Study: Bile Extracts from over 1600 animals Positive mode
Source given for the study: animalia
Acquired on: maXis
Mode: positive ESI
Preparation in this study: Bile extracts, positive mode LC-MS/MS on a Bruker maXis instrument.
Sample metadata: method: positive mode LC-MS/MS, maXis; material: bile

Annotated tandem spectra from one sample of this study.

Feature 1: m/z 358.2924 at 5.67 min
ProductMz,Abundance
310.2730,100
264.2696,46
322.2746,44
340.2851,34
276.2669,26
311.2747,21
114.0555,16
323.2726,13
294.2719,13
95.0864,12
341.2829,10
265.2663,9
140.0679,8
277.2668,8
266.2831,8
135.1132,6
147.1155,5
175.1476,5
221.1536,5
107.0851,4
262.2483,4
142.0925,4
The ion is C20H40NO4+.
Fragment ions: 95.0864 = C7H11+; 107.0851 = C8H11+; 114.0555 = C5H8NO2+; 147.1155 = C11H15+; 175.1476 = C13H19+; 264.2696 = C18H34N+ (loss of C2H6O4); 266.2831 = C18H36N+ (loss of C2H4O4); 276.2669 = C19H34N+ (loss of CH6O4); 310.2730 = C19H36NO2+ (loss of CH4O2); 322.2746 = C20H36NO2+ (loss of 2 H2O); 340.2851 = C20H38NO3+ (loss of H2O)

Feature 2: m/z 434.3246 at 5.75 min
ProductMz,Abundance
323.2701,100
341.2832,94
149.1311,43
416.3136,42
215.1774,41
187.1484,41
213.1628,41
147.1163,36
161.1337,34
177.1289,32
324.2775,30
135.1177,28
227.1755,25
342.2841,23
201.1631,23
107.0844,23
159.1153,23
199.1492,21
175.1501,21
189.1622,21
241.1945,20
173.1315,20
The ion is C26H44NO4+. Another ion of the same compound would help confirm this.
Fragment ions: 107.0844 = C8H11+; 135.1177 = C10H15+; 147.1163 = C11H15+; 149.1311 = C11H17+; 159.1153 = C12H15+; 161.1337 = C12H17+; 173.1315 = C13H17+; 187.1484 = C14H19+; 189.1622 = C14H21+; 199.1492 = C15H19+; 201.1631 = C15H21+; 213.1628 = C16H21+; 215.1774 = C16H23+; 241.1945 = C18H25+; 323.2701 = C24H35+; 341.2832 = C24H37O+ (loss of C2H7NO3); 416.3136 = C26H42NO3+ (loss of H2O)

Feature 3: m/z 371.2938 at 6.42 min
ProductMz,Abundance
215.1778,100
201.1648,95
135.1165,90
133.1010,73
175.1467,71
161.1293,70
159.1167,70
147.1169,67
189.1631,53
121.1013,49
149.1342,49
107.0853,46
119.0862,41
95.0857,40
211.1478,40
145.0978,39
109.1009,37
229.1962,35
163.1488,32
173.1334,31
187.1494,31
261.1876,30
C25H42O4, [M+H-2H2O]+, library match (level 2). SMILES COC(=O)CCC(C)C1CCC2C3C(O)CC4CC(O)CCC4(C)C3CCC12C.
Fragment ions: 95.0857 = C7H11+; 107.0853 = C8H11+; 109.1009 = C8H13+; 119.0862 = C9H11+; 121.1013 = C9H13+; 133.1010 = C10H13+; 135.1165 = C10H15+; 147.1169 = C11H15+; 159.1167 = C12H15+; 163.1488 = C12H19+; 173.1334 = C13H17+; 175.1467 = C13H19+; 187.1494 = C14H19+; 189.1631 = C14H21+; 201.1648 = C15H21+; 211.1478 = C16H19+; 215.1778 = C16H23+; 229.1962 = C17H25+
